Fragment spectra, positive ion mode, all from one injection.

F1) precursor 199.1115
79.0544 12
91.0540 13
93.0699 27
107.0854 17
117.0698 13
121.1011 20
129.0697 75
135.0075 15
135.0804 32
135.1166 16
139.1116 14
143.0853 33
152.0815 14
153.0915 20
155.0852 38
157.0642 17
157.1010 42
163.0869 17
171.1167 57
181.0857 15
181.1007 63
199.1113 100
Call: Composition C14H15O+; not identified further. Elutes at 3.1 min.
Annotated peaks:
  79.0544 C6H7+
  91.0540 C7H7+
  93.0699 C7H9+
  107.0854 C8H11+
  117.0698 C9H9+
  129.0697 C10H9+
  135.0804 C9H11O+
  143.0853 C11H11+
  155.0852 C12H11+
  157.0642 C11H9O+
  157.1010 C12H13+
  171.1167 C13H15+
  181.1007 C14H13+
  199.1113 C14H15O+ (precursor)

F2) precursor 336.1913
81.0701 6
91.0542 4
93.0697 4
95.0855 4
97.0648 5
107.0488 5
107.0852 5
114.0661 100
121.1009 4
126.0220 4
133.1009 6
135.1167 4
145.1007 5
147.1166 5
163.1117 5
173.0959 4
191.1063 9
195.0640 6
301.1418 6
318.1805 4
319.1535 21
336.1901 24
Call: Best ion formula, uncertain: C17H26N3O4+. Elutes at 3.1 min.
Annotated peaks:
  81.0701 C6H9+
  91.0542 C7H7+
  93.0697 C7H9+
  97.0648 C6H9O+
  107.0488 C7H7O+
  107.0852 C8H11+
  114.0661 C4H8N3O+
  121.1009 C9H13+
  133.1009 C10H13+
  135.1167 C10H15+
  145.1007 C11H13+
  147.1166 C11H15+
  163.1117 C11H15O+
  173.0959 C12H13O+
  191.1063 C12H15O2+
  318.1805 C17H24N3O3+
  336.1901 C17H26N3O4+ (precursor)

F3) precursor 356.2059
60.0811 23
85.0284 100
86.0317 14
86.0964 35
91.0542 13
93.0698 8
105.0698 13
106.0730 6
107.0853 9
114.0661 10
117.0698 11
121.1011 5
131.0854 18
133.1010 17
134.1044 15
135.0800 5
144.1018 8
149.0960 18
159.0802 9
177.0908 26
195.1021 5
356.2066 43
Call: CAR 11:3;O2, C18H29NO6, [M+H]+; acylcarnitine by its class-specific fragments. Elutes at 3.1 min.
Annotated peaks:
  60.0811 C3H10N+
  85.0284 C4H5O2+
  86.0964 C5H12N+
  91.0542 C7H7+
  93.0698 C7H9+
  105.0698 C8H9+
  107.0853 C8H11+
  117.0698 C9H9+
  121.1011 C9H13+
  131.0854 C10H11+
  133.1010 C10H13+
  135.0800 C9H11O+
  144.1018 C7H14NO2+
  149.0960 C10H13O+
  159.0802 C11H11O+
  177.0908 C11H13O2+
  195.1021 C11H15O3+
  356.2066 C18H30NO6+ (precursor)

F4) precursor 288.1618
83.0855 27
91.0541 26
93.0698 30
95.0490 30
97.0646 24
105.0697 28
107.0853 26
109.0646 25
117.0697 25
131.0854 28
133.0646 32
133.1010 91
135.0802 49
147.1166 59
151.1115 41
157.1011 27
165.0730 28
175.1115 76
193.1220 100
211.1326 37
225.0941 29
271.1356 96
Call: Level 4: C14H26NO3S+. Elutes at 3.1 min.
Annotated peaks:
  83.0855 C6H11+
  91.0541 C7H7+
  93.0698 C7H9+
  95.0490 C6H7O+
  97.0646 C6H9O+
  105.0697 C8H9+
  107.0853 C8H11+
  109.0646 C7H9O+
  117.0697 C9H9+
  131.0854 C10H11+
  133.0646 C9H9O+
  133.1010 C10H13+
  135.0802 C9H11O+
  147.1166 C11H15+
  151.1115 C10H15O+
  157.1011 C12H13+
  175.1115 C12H15O+
  193.1220 C12H17O2+
  211.1326 C12H19O3+
  225.0941 C12H17O2S+
  271.1356 C14H23O3S+

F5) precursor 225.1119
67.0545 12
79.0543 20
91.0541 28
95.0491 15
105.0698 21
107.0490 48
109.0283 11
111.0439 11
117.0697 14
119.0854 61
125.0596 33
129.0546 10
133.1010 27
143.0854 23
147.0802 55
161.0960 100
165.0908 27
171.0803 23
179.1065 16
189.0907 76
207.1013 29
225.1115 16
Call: Composition C12H17O4+; not identified further. Elutes at 3.2 min.
Annotated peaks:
  67.0545 C5H7+
  79.0543 C6H7+
  91.0541 C7H7+
  95.0491 C6H7O+
  105.0698 C8H9+
  107.0490 C7H7O+
  109.0283 C6H5O2+
  111.0439 C6H7O2+
  117.0697 C9H9+
  119.0854 C9H11+
  125.0596 C7H9O2+
  129.0546 C6H9O3+
  133.1010 C10H13+
  143.0854 C11H11+
  147.0802 C10H11O+
  161.0960 C11H13O+
  165.0908 C10H13O2+
  171.0803 C12H11O+
  179.1065 C11H15O2+
  189.0907 C12H13O2+
  207.1013 C12H15O3+
  225.1115 C12H17O4+ (precursor)

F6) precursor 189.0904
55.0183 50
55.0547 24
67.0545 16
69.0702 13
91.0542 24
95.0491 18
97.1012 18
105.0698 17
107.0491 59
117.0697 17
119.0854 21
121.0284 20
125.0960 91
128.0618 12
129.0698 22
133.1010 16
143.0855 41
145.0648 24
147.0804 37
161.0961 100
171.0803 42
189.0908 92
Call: Composition C12H13O2+; not identified further. Elutes at 3.2 min.
Annotated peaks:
  55.0183 C3H3O+
  55.0547 C4H7+
  67.0545 C5H7+
  69.0702 C5H9+
  91.0542 C7H7+
  95.0491 C6H7O+
  105.0698 C8H9+
  107.0491 C7H7O+
  117.0697 C9H9+
  119.0854 C9H11+
  121.0284 C7H5O2+
  128.0618 C10H8+•
  129.0698 C10H9+
  133.1010 C10H13+
  143.0855 C11H11+
  145.0648 C10H9O+
  147.0804 C10H11O+
  161.0961 C11H13O+
  171.0803 C12H11O+
  189.0908 C12H13O2+ (precursor)

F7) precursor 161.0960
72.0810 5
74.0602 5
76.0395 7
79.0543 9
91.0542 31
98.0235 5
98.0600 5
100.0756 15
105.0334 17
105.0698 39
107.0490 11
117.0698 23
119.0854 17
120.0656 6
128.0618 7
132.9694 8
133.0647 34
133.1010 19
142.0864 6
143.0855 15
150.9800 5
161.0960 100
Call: Composition C11H13O+; not identified further. Co-elutes with F5, which gives this ion as a fragment: possibly formed in the source. Elutes at 3.2 min.
Annotated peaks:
  79.0543 C6H7+
  91.0542 C7H7+
  105.0334 C7H5O+
  105.0698 C8H9+
  107.0490 C7H7O+
  117.0698 C9H9+
  119.0854 C9H11+
  128.0618 C10H8+•
  133.0647 C9H9O+
  133.1010 C10H13+
  143.0855 C11H11+
  161.0960 C11H13O+ (precursor)

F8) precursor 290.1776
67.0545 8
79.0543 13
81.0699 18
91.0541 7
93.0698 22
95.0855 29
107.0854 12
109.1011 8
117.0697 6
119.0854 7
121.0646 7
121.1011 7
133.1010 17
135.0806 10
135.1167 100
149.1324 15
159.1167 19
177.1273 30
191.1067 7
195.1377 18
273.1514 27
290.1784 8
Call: Composition C14H28NO3S+; not identified further. Elutes at 3.2 min.
Annotated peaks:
  67.0545 C5H7+
  79.0543 C6H7+
  81.0699 C6H9+
  91.0541 C7H7+
  93.0698 C7H9+
  95.0855 C7H11+
  107.0854 C8H11+
  109.1011 C8H13+
  117.0697 C9H9+
  119.0854 C9H11+
  121.0646 C8H9O+
  121.1011 C9H13+
  133.1010 C10H13+
  135.0806 C9H11O+
  135.1167 C10H15+
  149.1324 C11H17+
  159.1167 C12H15+
  177.1273 C12H17O+
  195.1377 C12H19O2+
  273.1514 C14H25O3S+
  290.1784 C14H28NO3S+ (precursor)

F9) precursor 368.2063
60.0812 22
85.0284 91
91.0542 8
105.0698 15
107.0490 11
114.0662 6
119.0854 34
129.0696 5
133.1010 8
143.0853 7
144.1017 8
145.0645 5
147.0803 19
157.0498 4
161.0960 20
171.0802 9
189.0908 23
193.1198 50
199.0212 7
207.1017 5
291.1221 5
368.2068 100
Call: Composition C19H30NO6+; not identified further. Likely class: Fatty Acyls. Elutes at 3.2 min.
Annotated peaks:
  60.0812 C3H10N+
  85.0284 C4H5O2+
  91.0542 C7H7+
  105.0698 C8H9+
  107.0490 C7H7O+
  119.0854 C9H11+
  129.0696 C10H9+
  133.1010 C10H13+
  143.0853 C11H11+
  144.1017 C7H14NO2+
  145.0645 C10H9O+
  147.0803 C10H11O+
  157.0498 C7H9O4+
  161.0960 C11H13O+
  171.0802 C12H11O+
  189.0908 C12H13O2+
  207.1017 C12H15O3+
  291.1221 C16H19O5+
  368.2068 C19H30NO6+ (precursor)

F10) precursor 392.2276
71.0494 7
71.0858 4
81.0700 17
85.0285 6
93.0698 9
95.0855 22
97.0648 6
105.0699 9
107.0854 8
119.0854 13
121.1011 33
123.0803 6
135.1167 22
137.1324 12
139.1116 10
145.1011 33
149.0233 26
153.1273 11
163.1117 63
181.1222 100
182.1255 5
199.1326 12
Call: Ion C18H34NO8+, likely [M+NH4]+ of C18H30O8; structure open. Elutes at 3.2 min.
Annotated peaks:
  71.0494 C4H7O+
  71.0858 C5H11+
  81.0700 C6H9+
  85.0285 C4H5O2+
  93.0698 C7H9+
  95.0855 C7H11+
  97.0648 C6H9O+
  105.0699 C8H9+
  107.0854 C8H11+
  119.0854 C9H11+
  121.1011 C9H13+
  123.0803 C8H11O+
  135.1167 C10H15+
  137.1324 C10H17+
  139.1116 C9H15O+
  145.1011 C11H13+
  149.0233 C8H5O3+
  153.1273 C10H17O+
  163.1117 C11H15O+
  181.1222 C11H17O2+
  199.1326 C11H19O3+

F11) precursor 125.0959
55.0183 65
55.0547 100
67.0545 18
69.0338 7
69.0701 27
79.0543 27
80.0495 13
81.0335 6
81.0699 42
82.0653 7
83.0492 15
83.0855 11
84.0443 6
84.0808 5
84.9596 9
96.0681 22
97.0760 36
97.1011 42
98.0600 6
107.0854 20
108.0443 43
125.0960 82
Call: Composition C8H13O+; not identified further. Elutes at 3.2 min.
Annotated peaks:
  55.0183 C3H3O+
  55.0547 C4H7+
  67.0545 C5H7+
  69.0338 C4H5O+
  69.0701 C5H9+
  79.0543 C6H7+
  81.0335 C5H5O+
  81.0699 C6H9+
  83.0492 C5H7O+
  83.0855 C6H11+
  97.1011 C7H13+
  107.0854 C8H11+
  125.0960 C8H13O+ (precursor)

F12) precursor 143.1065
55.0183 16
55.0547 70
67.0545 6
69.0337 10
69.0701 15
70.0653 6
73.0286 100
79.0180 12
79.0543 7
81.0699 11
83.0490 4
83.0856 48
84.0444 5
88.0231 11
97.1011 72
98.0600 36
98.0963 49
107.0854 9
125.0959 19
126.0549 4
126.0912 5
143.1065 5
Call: Composition C8H15O2+; not identified further. May be an in-source fragment. Elutes at 3.2 min.
Annotated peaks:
  55.0183 C3H3O+
  55.0547 C4H7+
  67.0545 C5H7+
  69.0337 C4H5O+
  69.0701 C5H9+
  73.0286 C3H5O2+
  79.0543 C6H7+
  81.0699 C6H9+
  83.0490 C5H7O+
  83.0856 C6H11+
  97.1011 C7H13+
  107.0854 C8H11+
  125.0959 C8H13O+
  143.1065 C8H15O2+ (precursor)

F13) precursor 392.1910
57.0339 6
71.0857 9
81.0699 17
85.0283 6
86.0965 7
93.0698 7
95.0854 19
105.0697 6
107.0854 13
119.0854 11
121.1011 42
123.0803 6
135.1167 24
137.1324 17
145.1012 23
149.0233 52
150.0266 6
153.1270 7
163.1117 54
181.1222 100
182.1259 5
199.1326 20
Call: Ion C17H30NO9+, likely [M+NH4]+ of C17H26O9; structure open. Elutes at 3.2 min.
Annotated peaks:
  57.0339 C3H5O+
  71.0857 C5H11+
  81.0699 C6H9+
  85.0283 C4H5O2+
  93.0698 C7H9+
  95.0854 C7H11+
  105.0697 C8H9+
  107.0854 C8H11+
  119.0854 C9H11+
  121.1011 C9H13+
  123.0803 C8H11O+
  135.1167 C10H15+
  137.1324 C10H17+
  145.1012 C11H13+
  149.0233 C8H5O3+
  153.1270 C10H17O+
  163.1117 C11H15O+
  181.1222 C11H17O2+
  199.1326 C11H19O3+

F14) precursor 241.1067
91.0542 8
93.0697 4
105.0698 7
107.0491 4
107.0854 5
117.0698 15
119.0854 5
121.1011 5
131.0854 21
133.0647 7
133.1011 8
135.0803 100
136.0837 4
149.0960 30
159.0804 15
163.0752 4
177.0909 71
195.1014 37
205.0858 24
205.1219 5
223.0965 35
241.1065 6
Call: Ion C12H17O5+, likely [M+H]+ of C12H16O5; structure open. Elutes at 3.3 min.
Annotated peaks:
  91.0542 C7H7+
  93.0697 C7H9+
  105.0698 C8H9+
  107.0854 C8H11+
  117.0698 C9H9+
  119.0854 C9H11+
  121.1011 C9H13+
  131.0854 C10H11+
  133.0647 C9H9O+
  133.1011 C10H13+
  135.0803 C9H11O+
  149.0960 C10H13O+
  159.0804 C11H11O+
  163.0752 C10H11O2+
  177.0909 C11H13O2+
  195.1014 C11H15O3+
  205.0858 C12H13O3+
  223.0965 C12H15O4+
  241.1065 C12H17O5+ (precursor)

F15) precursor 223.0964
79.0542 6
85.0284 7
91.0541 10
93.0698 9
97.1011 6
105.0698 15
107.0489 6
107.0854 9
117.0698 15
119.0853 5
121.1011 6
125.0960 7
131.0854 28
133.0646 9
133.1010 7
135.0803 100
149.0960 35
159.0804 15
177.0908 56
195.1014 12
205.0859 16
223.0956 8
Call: Level 3: related to the [M+H]+ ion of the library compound, CC(C(=O)O)=C1CCC2(C)CCC(=O)C(C)C2C1=O, with -C3H6 (-42.0470 Da). 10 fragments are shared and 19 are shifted. Ion C12H15O4+, neutral C12H14O4. The formula is firmer than the structure. May be an in-source fragment of F14. Elutes at 3.3 min.
Annotated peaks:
  79.0542 C6H7+
  91.0541 C7H7+
  93.0698 C7H9+
  105.0698 C8H9+
  107.0489 C7H7O+
  107.0854 C8H11+
  117.0698 C9H9+
  119.0853 C9H11+
  121.1011 C9H13+
  131.0854 C10H11+
  133.0646 C9H9O+
  133.1010 C10H13+
  135.0803 C9H11O+
  149.0960 C10H13O+
  159.0804 C11H11O+
  177.0908 C11H13O2+
  195.1014 C11H15O3+
  205.0859 C12H13O3+
  223.0956 C12H15O4+ (precursor)

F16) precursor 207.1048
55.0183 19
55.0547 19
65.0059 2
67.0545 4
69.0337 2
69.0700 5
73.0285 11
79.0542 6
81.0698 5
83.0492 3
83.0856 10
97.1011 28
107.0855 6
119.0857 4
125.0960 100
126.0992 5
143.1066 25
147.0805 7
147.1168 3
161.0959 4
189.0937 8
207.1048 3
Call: Composition C9H19O3S+; not identified further. Elutes at 3.3 min.
Annotated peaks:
  55.0183 C3H3O+
  55.0547 C4H7+
  69.0700 C5H9+
  73.0285 C3H5O2+
  79.0542 C6H7+
  81.0698 C6H9+
  83.0856 C6H11+
  97.1011 C7H13+
  107.0855 C8H11+
  119.0857 C9H11+
  125.0960 C8H13O+
  143.1066 C8H15O2+
  189.0937 C9H17O2S+
  207.1048 C9H19O3S+ (precursor)

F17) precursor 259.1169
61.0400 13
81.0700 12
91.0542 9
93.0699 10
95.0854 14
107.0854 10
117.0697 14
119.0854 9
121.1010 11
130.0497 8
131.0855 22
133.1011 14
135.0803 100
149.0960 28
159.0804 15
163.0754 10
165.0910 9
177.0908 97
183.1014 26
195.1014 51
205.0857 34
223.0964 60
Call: Ion C12H19O6+, likely [M+H]+ of C12H18O6; structure open. Elutes at 3.3 min.
Annotated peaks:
  81.0700 C6H9+
  91.0542 C7H7+
  93.0699 C7H9+
  95.0854 C7H11+
  107.0854 C8H11+
  117.0697 C9H9+
  119.0854 C9H11+
  121.1010 C9H13+
  131.0855 C10H11+
  133.1011 C10H13+
  135.0803 C9H11O+
  149.0960 C10H13O+
  159.0804 C11H11O+
  163.0754 C10H11O2+
  165.0910 C10H13O2+
  177.0908 C11H13O2+
  183.1014 C10H15O3+
  195.1014 C11H15O3+
  205.0857 C12H13O3+
  223.0964 C12H15O4+

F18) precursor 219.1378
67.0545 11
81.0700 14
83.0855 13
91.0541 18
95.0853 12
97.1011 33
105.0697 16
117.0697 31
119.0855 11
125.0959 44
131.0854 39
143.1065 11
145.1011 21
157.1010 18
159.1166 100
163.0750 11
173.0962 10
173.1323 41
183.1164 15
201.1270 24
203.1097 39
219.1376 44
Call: Composition C14H19O2+; not identified further. Elutes at 3.3 min.
Annotated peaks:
  67.0545 C5H7+
  81.0700 C6H9+
  83.0855 C6H11+
  91.0541 C7H7+
  95.0853 C7H11+
  97.1011 C7H13+
  105.0697 C8H9+
  117.0697 C9H9+
  119.0855 C9H11+
  125.0959 C8H13O+
  131.0854 C10H11+
  143.1065 C8H15O2+
  145.1011 C11H13+
  157.1010 C12H13+
  159.1166 C12H15+
  163.0750 C10H11O2+
  173.0962 C12H13O+
  173.1323 C13H17+
  183.1164 C14H15+
  201.1270 C14H17O+
  219.1376 C14H19O2+ (precursor)

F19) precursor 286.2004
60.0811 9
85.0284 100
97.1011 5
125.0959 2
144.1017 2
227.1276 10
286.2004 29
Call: Composition C15H28NO4+; not identified further. Elutes at 3.3 min.
Annotated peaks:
  60.0811 C3H10N+
  85.0284 C4H5O2+
  97.1011 C7H13+
  227.1276 C12H19O4+
  286.2004 C15H28NO4+ (precursor)

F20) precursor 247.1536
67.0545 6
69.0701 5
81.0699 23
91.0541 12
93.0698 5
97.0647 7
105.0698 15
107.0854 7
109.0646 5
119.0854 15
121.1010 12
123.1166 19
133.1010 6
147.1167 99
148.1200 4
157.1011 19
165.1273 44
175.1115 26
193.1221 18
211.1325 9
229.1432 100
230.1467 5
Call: Ion C12H23O5+, likely [M+H]+ of C12H22O5; structure open. Elutes at 3.3 min.
Possible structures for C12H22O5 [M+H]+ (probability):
  3-hydroxydodecanedioic acid, O=C(O)CCCCCCCCC(O)CC(=O)O, p=0.43
  6-hydroxydodecanedioic acid, O=C(O)CCCCCC(O)CCCCC(=O)O, p=0.08
  5-hydroxydodecanedioic acid, O=C(O)CCCCCCC(O)CCCC(=O)O, p=0.05
  none of these, p=0.44
Annotated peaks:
  67.0545 C5H7+
  69.0701 C5H9+
  81.0699 C6H9+
  91.0541 C7H7+
  93.0698 C7H9+
  97.0647 C6H9O+
  105.0698 C8H9+
  107.0854 C8H11+
  109.0646 C7H9O+
  119.0854 C9H11+
  121.1010 C9H13+
  123.1166 C9H15+
  133.1010 C10H13+
  147.1167 C11H15+
  157.1011 C12H13+
  165.1273 C11H17O+
  175.1115 C12H15O+
  193.1221 C12H17O2+
  211.1325 C12H19O3+
  229.1432 C12H21O4+

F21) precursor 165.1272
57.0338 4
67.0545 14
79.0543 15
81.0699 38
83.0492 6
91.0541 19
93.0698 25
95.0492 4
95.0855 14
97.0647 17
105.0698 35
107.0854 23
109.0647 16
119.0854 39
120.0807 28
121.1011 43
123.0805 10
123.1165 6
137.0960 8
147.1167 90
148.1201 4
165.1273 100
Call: Level 4: C11H17O+. Possibly an in-source product of F20. Elutes at 3.3 min.
Annotated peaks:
  57.0338 C3H5O+
  67.0545 C5H7+
  79.0543 C6H7+
  81.0699 C6H9+
  83.0492 C5H7O+
  91.0541 C7H7+
  93.0698 C7H9+
  95.0492 C6H7O+
  95.0855 C7H11+
  97.0647 C6H9O+
  105.0698 C8H9+
  107.0854 C8H11+
  109.0647 C7H9O+
  119.0854 C9H11+
  121.1011 C9H13+
  123.0805 C8H11O+
  123.1165 C9H15+
  137.0960 C9H13O+
  147.1167 C11H15+
  165.1273 C11H17O+ (precursor)

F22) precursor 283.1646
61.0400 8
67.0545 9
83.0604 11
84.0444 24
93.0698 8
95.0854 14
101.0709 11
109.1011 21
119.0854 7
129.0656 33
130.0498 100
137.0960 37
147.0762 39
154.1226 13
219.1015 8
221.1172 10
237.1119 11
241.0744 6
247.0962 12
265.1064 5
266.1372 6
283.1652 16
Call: Composition C14H23N2O4+; not identified further. Elutes at 3.4 min.
Annotated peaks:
  67.0545 C5H7+
  83.0604 C4H7N2+
  84.0444 C4H6NO+
  93.0698 C7H9+
  95.0854 C7H11+
  101.0709 C4H9N2O+
  109.1011 C8H13+
  119.0854 C9H11+
  129.0656 C5H9N2O2+
  130.0498 C5H8NO3+
  137.0960 C9H13O+
  147.0762 C5H11N2O3+
  154.1226 C9H16NO+
  219.1015 C13H15O3+
  221.1172 C13H17O3+
  237.1119 C13H17O4+
  283.1652 C14H23N2O4+ (precursor)

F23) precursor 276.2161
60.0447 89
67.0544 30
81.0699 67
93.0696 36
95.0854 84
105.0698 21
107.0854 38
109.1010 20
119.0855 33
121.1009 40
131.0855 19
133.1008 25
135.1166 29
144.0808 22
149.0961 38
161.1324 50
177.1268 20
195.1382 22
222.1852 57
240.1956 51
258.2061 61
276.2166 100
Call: Composition C14H30NO4+; not identified further. Elutes at 3.4 min.
Annotated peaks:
  60.0447 C2H6NO+
  67.0544 C5H7+
  81.0699 C6H9+
  93.0696 C7H9+
  95.0854 C7H11+
  105.0698 C8H9+
  107.0854 C8H11+
  109.1010 C8H13+
  119.0855 C9H11+
  121.1009 C9H13+
  131.0855 C10H11+
  133.1008 C10H13+
  135.1166 C10H15+
  149.0961 C10H13O+
  161.1324 C12H17+
  177.1268 C12H17O+
  195.1382 C12H19O2+
  222.1852 C14H24NO+
  240.1956 C14H26NO2+
  258.2061 C14H28NO3+
  276.2166 C14H30NO4+ (precursor)

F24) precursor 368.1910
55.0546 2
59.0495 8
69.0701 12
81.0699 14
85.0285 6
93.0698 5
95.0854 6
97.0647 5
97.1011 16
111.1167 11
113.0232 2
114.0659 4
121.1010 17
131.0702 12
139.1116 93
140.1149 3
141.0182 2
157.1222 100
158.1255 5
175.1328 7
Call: Ion C15H30NO9+, likely [M+NH4]+ of C15H26O9; structure open. Elutes at 3.4 min.
Annotated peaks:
  59.0495 C3H7O+
  69.0701 C5H9+
  81.0699 C6H9+
  85.0285 C4H5O2+
  93.0698 C7H9+
  95.0854 C7H11+
  97.0647 C6H9O+
  97.1011 C7H13+
  111.1167 C8H15+
  121.1010 C9H13+
  131.0702 C6H11O3+
  139.1116 C9H15O+
  157.1222 C9H17O2+
  175.1328 C9H19O3+

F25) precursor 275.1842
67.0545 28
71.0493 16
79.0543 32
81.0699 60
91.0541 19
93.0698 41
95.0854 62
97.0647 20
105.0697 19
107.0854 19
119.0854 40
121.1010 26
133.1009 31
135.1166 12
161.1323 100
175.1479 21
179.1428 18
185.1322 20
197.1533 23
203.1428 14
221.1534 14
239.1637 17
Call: Ion C14H27O5+, likely [M+H]+ of C14H26O5; structure open. Elutes at 3.4 min.
Annotated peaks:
  67.0545 C5H7+
  71.0493 C4H7O+
  79.0543 C6H7+
  81.0699 C6H9+
  91.0541 C7H7+
  93.0698 C7H9+
  95.0854 C7H11+
  97.0647 C6H9O+
  105.0697 C8H9+
  107.0854 C8H11+
  119.0854 C9H11+
  121.1010 C9H13+
  133.1009 C10H13+
  135.1166 C10H15+
  161.1323 C12H17+
  175.1479 C13H19+
  179.1428 C12H19O+
  185.1322 C14H17+
  197.1533 C12H21O2+
  203.1428 C14H19O+
  221.1534 C14H21O2+
  239.1637 C14H23O3+

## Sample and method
Organism: Homo sapiens
Mass spectrometer: Q Exactive
This injection: material: urine; clinical group: type 1 diabetes, overweight; method: C18 RP-UHPLC, positive mode, Q Exactive
Study: IIN - Seed Urine Data
Accession: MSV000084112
